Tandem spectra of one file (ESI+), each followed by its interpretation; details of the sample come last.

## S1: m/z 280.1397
85.0294 (7) [C4H5O2+] 98.9851 (11) 101.0257 (6) 118.0883 (11) 127.0395 (9) [C6H7O3+] 216.1238 (29) [C10H18NO4+] 244.1185 (17) [C11H18NO5+] 262.1299 (100) [C11H20NO6+] 263.1313 (10) 280.1404 (7) [C11H22NO7+ (precursor)]
ID: Likely formula C11H21NO7 ([M+H]+, ion C11H22NO7+). It comes off at 0.4 min.
Chance of each structure for C11H21NO7 [M+H]+: N-(1-Deoxy-1-fructosyl)valine, CC(C)C(NCC1(O)OC(CO)C(O)C1O)C(=O)O (0.15); CC(C)C(NCC(=O)C(O)C(O)C(O)CO)C(=O)O (0.08); N-(1-deoxy-fructopyranos-1-yl)-valine betaine, CC(C)C(NCC1(O)OCC(O)C(O)C1O)C(=O)O (0.07); not listed (0.70)

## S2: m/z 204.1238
85.0295 (30) [C4H5O2+] 86.0332 (1) 113.0219 (2) 144.1032 (2) [C7H14NO2+] 145.0503 (11) [C6H9O4+] 146.0531 (1) 204.1239 (100) [C9H18NO4+ (precursor)]
ID: Composition C9H18NO4+; not identified further. Likely class: Carboxylic acids and derivatives. It comes off at 0.4 min.

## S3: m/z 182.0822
91.0562 (4) 119.0502 (18) [C8H7O+] 120.0532 (2) 123.0443 (27) [C7H7O2+] 136.0761 (100) [C8H10NO+] 137.0794 (8) 147.0450 (10) [C9H7O2+] 165.0566 (90) [C9H9O3+] 166.0584 (5) 182.0822 (48) [C9H12NO3+ (precursor)]
ID: [M+H]+ of Tyrosine (C9H11NO3); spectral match. C(=O)(O)C(N)Cc1ccc(O)cc1 Isomers are not excluded. It comes off at 0.5 min.

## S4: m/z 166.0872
79.0546 (3) 84.9614 (11) 118.9415 (7) 120.0423 (3) 120.0822 (100) [C8H10N+] 130.9663 (5) 136.9507 (5) 146.9368 (5) 149.0607 (5) [C9H9O2+] 166.0882 (54) [C9H12NO2+ (precursor)]
ID: Likely formula C9H11NO2 ([M+H]+, ion C9H12NO2+). It comes off at 1.4 min.
Chance of each structure: Cinnamic acid, O=C(O)C=Cc1ccccc1 as [M+NH4]+ (0.13); Phenylalanine, NC(Cc1ccccc1)C(=O)O as [M+H]+ (0.12); not listed (0.75)

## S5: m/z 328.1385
118.9207 (11) 120.0492 (11) 120.0807 (16) [C8H10N+] 166.0883 (27) [C9H12NO2+] 228.9680 (15) 264.1233 (37) [C14H18NO4+] 292.1152 (21) 310.1299 (100) [C15H20NO6+] 311.1286 (23) 328.1400 (33) [C15H22NO7+ (precursor)]
ID: Composition C15H22NO7+; not identified further. It comes off at 1.5 min.

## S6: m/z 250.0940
119.0385 (2) 136.0630 (100) [C5H6N5+] 137.0629 (4) 148.0655 (2) 189.0666 (1) 232.0897 (3) 250.0947 (47) [C10H12N5O3+ (precursor)]
ID: Composition C10H12N5O3+; not identified further. It comes off at 1.9 min.
Chance of each structure: Adenosine, Nc1ncnc2c1ncn2C1OC(CO)C(O)C1O as [M+H-H2O]+ (0.30); Nc1ncnc2c1ncn2C1OC(CO)=CC1O as [M+H]+ (0.07); 5-(6-aminopurin-9-yl)-3-hydroxyoxolane-2-carbaldehyde, Nc1ncnc2c1ncn2C1CC(O)C(C=O)O1 as [M+H]+ (0.05); not listed (0.58)

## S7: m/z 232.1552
85.0293 (47) [C4H5O2+] 86.0316 (3) 89.0590 (1) 113.9663 (1) 144.1034 (2) [C7H14NO2+] 144.9591 (2) 162.9659 (1) 173.0807 (14) 174.0892 (1) 232.1554 (100) [C11H22NO4+ (precursor)]
ID: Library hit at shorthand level: CAR 4:0 | C11H21NO4 | [M+H]+. It comes off at 2.1 min.

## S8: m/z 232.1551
85.0295 (60) [C4H5O2+] 89.9414 (2) 144.1037 (5) [C7H14NO2+] 144.9594 (2) 157.9900 (2) 158.9140 (2) 160.9937 (2) 173.0836 (12) 186.0536 (2) 232.1552 (100) [C11H22NO4+ (precursor)]
ID: [M+H]+ of CAR 4:0, C11H21NO4 (rule-based lipid annotation). The spectrum gives chain length, not branching or attachment site. It comes off at 2.6 min.

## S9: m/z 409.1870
118.0655 (7) [C8H8N+] 144.0806 (4) 146.0614 (32) [C9H8NO+] 159.0917 (5) [C10H11N2+] 188.0384 (3) 188.0715 (100) [C11H10NO2+] 189.0720 (9) 205.0991 (88) [C11H13N2O2+] 206.0991 (7) [C15H12N+] 227.0877 (4) [C18H11+]
ID: Composition C22H25N4O4+; not identified further. Likely class: Indoles and derivatives. It comes off at 2.9 min.

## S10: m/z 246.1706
85.0296 (34) [C4H5O2+] 85.0662 (2) [C5H9O+] 86.0321 (2) 121.0665 (4) [C8H9O+] 149.0610 (10) 187.0953 (13) 201.0214 (2) 205.9790 (1) 229.0177 (4) 246.1701 (100) [C12H24NO4+ (precursor)]
ID: Composition C12H24NO4+; not identified further. It comes off at 3.4 min.

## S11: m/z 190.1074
75.0398 (8) 118.0854 (12) 127.0244 (12) 130.9985 (8) 144.1029 (100) [C7H14NO2+] 145.1096 (27) 149.9550 (15) 155.0449 (8) 172.0922 (13) 190.1087 (35) [C8H16NO4+ (precursor)]
ID: Composition C8H16NO4+; not identified further. Likely class: Carboxylic acids and derivatives. It comes off at 3.4 min.

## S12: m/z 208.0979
120.0823 (100) [C8H10N+ phenylalanine immonium] 121.0830 (6) 146.0576 (6) 146.9272 (6) 149.0636 (6) 162.0925 (51) [C10H12NO+] 164.0991 (6) 166.0878 (91) [C9H12NO2+] 169.0190 (6) 208.0971 (18) [C11H14NO3+ (precursor)]
ID: N-acetylphenylalanine, C11H13NO3, [M+H]+, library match (level 2). SMILES CC(=O)NC(Cc1ccccc1)C(=O)O. It comes off at 4.0 min.

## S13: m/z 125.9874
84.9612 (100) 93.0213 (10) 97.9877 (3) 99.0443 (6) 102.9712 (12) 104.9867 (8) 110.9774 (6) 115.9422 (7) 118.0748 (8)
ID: Unassigned. It comes off at 4.1 min.

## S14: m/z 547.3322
89.0606 (80) [C4H9O2+] 133.0866 (100) [C6H13O3+] 134.0910 (10) 177.1142 (55) [C8H17O4+] 178.1196 (7) 221.1411 (15) [C10H21O5+] 309.1913 (8) [C14H29O7+] 327.2013 (8) 503.3037 (7) 547.3353 (64) [C24H51O13+ (precursor)]
ID: Composition C24H51O13+; not identified further. It comes off at 4.3 min.

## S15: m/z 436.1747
84.0466 (10) 105.0013 (39) [C3H5O2S+] 130.0315 (40) 161.0636 (56) [C7H13O2S+] 204.1064 (35) [C9H18NO2S+] 290.1018 (27) 307.1323 (100) 308.1297 (11) [C11H22N3O5S+] 361.1432 (35) [C15H25N2O6S+] 436.1760 (75) [C17H30N3O8S+ (precursor)]
ID: Likely formula C17H29N3O8S ([M+H]+, ion C17H30N3O8S+). It comes off at 4.3 min.
Chance of each structure for C17H29N3O8S [M+H]+: CCCCOC(=O)CCSCC(NC(=O)CCC(N)C(=O)O)C(=O)NCC(=O)O (in silico) (0.22); not listed (0.78)

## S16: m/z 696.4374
87.0447 (9) [C4H7O2+] 89.0604 (60) [C4H9O2+] 133.0867 (42) [C6H13O3+] 134.0892 (10) 175.0970 (5) [C8H15O4+] 177.1148 (17) [C11H15NO+•] 309.1897 (5) 679.4152 (78) [C30H63O16+] 680.4070 (27) [C29H62NO16+] 696.4388 (100) [C30H66NO16+ (precursor)]
ID: Composition C30H66NO16+; not identified further. Likely class: Organooxygen compounds. It comes off at 4.6 min.

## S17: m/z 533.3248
89.0608 (58) 126.0258 (31) [C5H6N2S+•] 209.1302 (44) [C11H17N2O2+] 291.9784 (26) 462.2664 (100) 463.2804 (30) [C26H41NO4S+•] 480.2740 (42) 481.2849 (30) 498.2894 (51) [C26H44NO6S+] 516.2874 (41)
ID: [M+NH4]+ of C26H45NO7S: Taurocholic acid, CC(CCC(=O)NCCS(=O)(=O)O)C1CCC2C3C(O)CC4CC(O)CCC4(C)C3CC(O)C12C, or an isomer much like it. Likely class: Steroids and steroid derivatives. It comes off at 5.8 min.
Chance of each structure for C26H45NO7S [M+NH4]+: Taurocholic acid, CC(CCC(=O)NCCS(=O)(=O)O)C1CCC2C3C(O)CC4CC(O)CCC4(C)C3CC(O)C12C (0.48); CC(CCC(=O)NCCS(=O)(=O)O)C1CCC2C3(O)CCC4CC(O)CCC4(C)C3CC(O)C12C (0.24); CC(CCC(=O)NCCS(=O)(=O)O)C1CCC2(O)C3C(O)CC4CC(O)CCC4(C)C3CCC12C (0.05); CC(CCC(=O)NCCS(=O)(=O)O)C1CCC2C3CC(O)C4CC(O)CCC4(C)C3CC(O)C12C (0.03); CC1CC(O)CC2CC(O)C3C(CC(O)C4(C)C(C(C)CCC(=O)NCCS(=O)(=O)O)CCC34)C12 (0.03); not listed (0.17)

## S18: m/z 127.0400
79.0216 (2) 81.0325 (10) 84.9602 (17) 97.0304 (3) 97.9917 (3) 98.0682 (2) 99.0443 (100) [C5H7O2+] 110.9754 (3) 115.0294 (4) 127.0388 (25) [C6H7O3+ (precursor)]
ID: Composition C6H7O3+; not identified further. It comes off at 5.9 min.

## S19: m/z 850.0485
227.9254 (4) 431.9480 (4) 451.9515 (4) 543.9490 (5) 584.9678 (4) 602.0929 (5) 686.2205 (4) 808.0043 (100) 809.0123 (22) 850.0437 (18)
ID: Unknown. It comes off at 6.0 min.

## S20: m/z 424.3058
209.1325 (15) [C16H17+] 211.1467 (14) 271.1669 (18) 272.1800 (12) 335.2388 (37) [C24H31O+] 353.2484 (100) [C24H33O2+] 354.2515 (32) 371.2635 (28) 389.2688 (64) [C24H37O4+] 390.2762 (12)
ID: Composition C24H42NO5+; not identified further. Likely class: Steroids and steroid derivatives. It comes off at 6.3 min.
Chance of each structure for C24H38O5 [M+NH4]+: 7-Ketodeoxycholic acid, CC(CCC(=O)O)C1CCC2C3C(=O)CC4CC(O)CCC4(C)C3CC(O)C12C (0.26); 3-alpha-7-beta-12-keto, CC(CCC(=O)O)C1CCC2C3C(O)CC4CC(O)CCC4(C)C3CC(=O)C12C (0.10); 3beta,7alpha,12alpha-Trihydroxychol-5-en-24-oic Acid, CC(CCC(=O)O)C1CCC2C3C(O)C=C4CC(O)CCC4(C)C3CC(O)C12C (0.05); 3-Dehydrocholic acid, CC(CCC(=O)O)C1CCC2C3C(O)CC4CC(=O)CCC4(C)C3CC(O)C12C (0.04); not listed (0.55)

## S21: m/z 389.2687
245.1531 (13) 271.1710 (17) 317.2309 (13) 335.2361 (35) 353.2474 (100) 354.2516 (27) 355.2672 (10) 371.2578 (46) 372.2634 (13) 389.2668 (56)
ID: Not annotated. It comes off at 6.3 min.

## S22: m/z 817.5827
159.1159 (11) 213.1643 (10) [C16H21+] 337.2513 (14) 338.2556 (7) 355.2625 (76) 356.2646 (13) 373.2746 (100) [C24H37O3+] 374.2796 (20) 391.2846 (61) [C24H39O4+] 392.2924 (21) [C24H40O4+•]
ID: Composition C48H81O10+; not identified further. It comes off at 6.4 min.

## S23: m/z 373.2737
99.0436 (16) 129.0521 (15) 147.1172 (15) [C11H15+] 159.1181 (26) [C12H15+] 181.0842 (17) 259.1668 (16) 261.1858 (15) [C17H25O2+] 355.2650 (90) [C24H35O2+] 356.2644 (28) 373.2759 (100) [C24H37O3+ (precursor)]
ID: [M+H-2H2O]+ of C24H40O5: cholic acid, CC(CCC(=O)O)C1CCC2C3C(O)CC4CC(O)CCC4(C)C3CC(O)C12C, or an isomer much like it. It comes off at 6.7 min.
Chance of each structure for C24H40O5 [M+H-2H2O]+: cholic acid, CC(CCC(=O)O)C1CCC2C3C(O)CC4CC(O)CCC4(C)C3CC(O)C12C (0.48); avicholic acid, CC(CCC(=O)O)C1C(O)CC2C3C(O)CC4CC(O)CCC4(C)C3CCC21C (0.03); 1,3,12-Trihydroxycholan-24-oic acid, CC(CCC(=O)O)C1CCC2C3CCC4CC(O)CC(O)C4(C)C3CC(O)C12C (0.03); Cygnocholic acid, CC(CCC(=O)O)C1CC(O)C2C3C(O)CC4CC(O)CCC4(C)C3CCC12C (0.03); not listed (0.43)

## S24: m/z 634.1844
107.0704 (26) [C4H11O3+] 139.0765 (24) 197.1312 (23) [C7H18FN2O3+] 437.1927 (48) 498.1433 (27) 511.1211 (32) 536.9402 (37) 558.1485 (35) 616.1731 (56) [C24H28F2N5O12+] 632.1657 (100)
ID: Formula C24H29F2N5O13 ([M+H]+), rings plus double bonds: 12. No structure assigned. It comes off at 7.4 min.

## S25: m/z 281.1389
85.0284 (7) [C4H5O2+] 99.0468 (4) 107.0854 (16) [C8H11+] 108.0876 (5) 111.0463 (10) 119.0870 (8) [C9H11+] 129.0549 (16) [C6H9O3+] 135.0810 (100) [C9H11O+] 136.0848 (4) 147.0655 (15) [C6H11O4+]
ID: Composition C15H21O5+; not identified further. It comes off at 7.5 min.
Chance of each structure for C15H22O6 [M+H-H2O]+: Cc1ccc(C2OC(CO)C(O)C(C(O)CO)O2)cc1C (0.09); Cc1ccc(C2OCC(O)C(C(O)C(O)CO)O2)c(C)c1 (0.05); not listed (0.86)

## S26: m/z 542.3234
104.1082 (38) [C5H14NO+] 125.0009 (11) [C2H6O4P+] 184.0744 (78) [C5H15NO4P+] 185.0784 (6) 258.1117 (2) 507.4958 (2) 524.3132 (4) 525.3181 (2) 540.2994 (3) 542.3245 (100) [C28H49NO7P+ (precursor)]
ID: LPC 20:5, C28H48NO7P, [M+H]+; lysophosphatidylcholine by its class-specific fragments. It comes off at 7.7 min.

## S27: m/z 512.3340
86.0969 (5) [C5H12N+] 104.1079 (37) [C5H14NO+] 124.9986 (8) 184.0741 (82) [C5H15NO4P+] 185.0811 (5) 196.9979 (3) 258.1115 (5) [C8H21NO6P+] 329.2731 (3) 494.3235 (6) 512.3350 (100) [C24H51NO8P+ (precursor)]
ID: Level 3: related to LPC 16:1, with +H2O (+18.0106 Da). Ion formula C24H51NO8P+. Likely change: water added: a hydrated form, or a less dehydrated ion of the same compound. The scaffold is a hypothesis. It comes off at 7.8 min.

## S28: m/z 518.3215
86.0968 (13) [C5H12N+] 104.1080 (37) [C5H14NO+] 125.0020 (10) 146.9829 (31) [C2H5NaO4P+] 184.0738 (85) 313.2752 (32) [C19H37O3+] 459.2475 (30) 515.3134 (28) 515.8170 (27) 518.3212 (100)
ID: Composition C24H50NNaO7P+; not identified further. Likely class: Glycerophospholipids. It comes off at 8.2 min.

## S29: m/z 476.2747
120.9661 (6) 136.9281 (7) 154.9429 (8) 195.0049 (6) [C3H9NaO6P+] 313.2751 (26) [C19H37O3+] 415.2235 (8) [C19H37NaO6P+] 433.2340 (47) [C19H39NaO7P+] 434.2378 (13) 449.1944 (7) 476.2750 (100) [C21H44NNaO7P+ (precursor)]
ID: Composition C21H44NNaO7P+; not identified further. It comes off at 8.3 min.

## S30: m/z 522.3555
86.0972 (3) 104.1096 (2) 125.0004 (6) [C2H6O4P+] 184.0742 (100) [C5H15NO4P+] 185.0771 (7) 186.0784 (1) 504.3462 (2) 520.3384 (5) 522.3558 (37) [C26H53NO7P+ (precursor)]
ID: Composition C26H53NO7P+; not identified further. It comes off at 8.5 min.

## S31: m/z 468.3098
99.0488 (10) 216.0653 (9) [C5H15NO6P+] 279.1895 (9) 327.2894 (100) [C20H39O3+] 328.2965 (42) 391.6522 (11) 407.2602 (13) [C20H40O6P+] 450.3084 (17) 466.3318 (10) 468.3061 (35) [C22H47NO7P+ (precursor)]
ID: LPE 17:0, C22H46NO7P, [M+H]+; lysophosphatidylethanolamine by its class-specific fragments. It comes off at 8.7 min.

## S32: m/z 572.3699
89.0618 (17) 104.1071 (95) [C5H14NO+] 184.0748 (100) [C5H15NO4P+] 185.0757 (19) 258.1100 (18) 339.1610 (22) 409.7055 (20) 412.7735 (22) 569.3157 (22) 572.3718 (90) [C30H55NO7P+ (precursor)]
ID: Lipid: LPC 22:4 (C30H54NO7P, [M+H]+). It comes off at 8.8 min.

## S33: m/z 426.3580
83.0883 (2) 85.0295 (35) [C4H5O2+] 86.0328 (3) 95.0860 (1) 97.1006 (1) 125.1332 (2) [C9H17+] 144.1055 (2) 255.1656 (1) 367.2811 (2) 426.3577 (100) [C25H48NO4+ (precursor)]
ID: Composition C25H48NO4+; not identified further. It comes off at 9.1 min.

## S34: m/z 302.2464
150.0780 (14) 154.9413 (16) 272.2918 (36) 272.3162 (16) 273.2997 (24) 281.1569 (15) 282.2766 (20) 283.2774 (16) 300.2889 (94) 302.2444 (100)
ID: Not annotated. It comes off at 9.9 min.

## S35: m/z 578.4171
104.1087 (23) 124.9999 (17) [C2H6O4P+] 184.0737 (87) [C5H15NO4P+] 185.0773 (13) 346.2130 (7) 478.3308 (8) [C24H49NO6P+] 560.4050 (10) 575.4955 (8) 576.3770 (9) 578.4220 (100) [C30H61NO7P+ (precursor)]
ID: [M+H]+ of LPC 22:1, C30H60NO7P (rule-based lipid annotation). Double-bond position and branching are not determined. It comes off at 10.1 min.

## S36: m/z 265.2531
81.0707 (10) [C6H9+] 83.0877 (7) 95.0860 (13) [C7H11+] 97.1026 (9) [C7H13+] 109.1023 (8) [C8H13+] 111.0822 (6) [C7H11O+] 111.1183 (12) [C8H15+] 121.1021 (6) [C9H13+] 247.2422 (15) [C18H31+] 265.2534 (100) [C18H33O+ (precursor)]
ID: Composition C18H33O+; not identified further. It comes off at 10.2 min.

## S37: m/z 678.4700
86.0969 (1) 103.0801 (2) 125.0017 (8) 166.0628 (2) 184.0745 (100) [C5H15NO4P+] 185.0803 (5) 211.1363 (1) 311.1899 (2) 478.3502 (2) 678.4693 (47) [C35H69NO9P+ (precursor)]
ID: Composition C35H69NO9P+; not identified further. It comes off at 10.5 min.

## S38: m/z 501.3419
149.0595 (24) 167.0717 (46) [C9H11O3+] 169.0505 (25) [C8H9O4+] 195.0651 (49) 213.0781 (31) [C10H13O5+] 241.0708 (100) [C11H13O6+] 297.1320 (57) 371.2104 (17) [C19H31O7+] 427.2699 (39) [C23H39O7+] 499.3022 (85)
ID: Likely formula C27H48O8 ([M+H]+, ion C27H49O8+). It comes off at 11.1 min.

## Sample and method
Species: Mus musculus
MS platform: maXis 4G
Extract: methanol
Material: portal vein blood plasma
Dose: undiluted
Setting: specific-pathogen-free
Title: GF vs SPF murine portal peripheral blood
Keywords: blood, mouse, bile acids, portal, peripheral, SPF
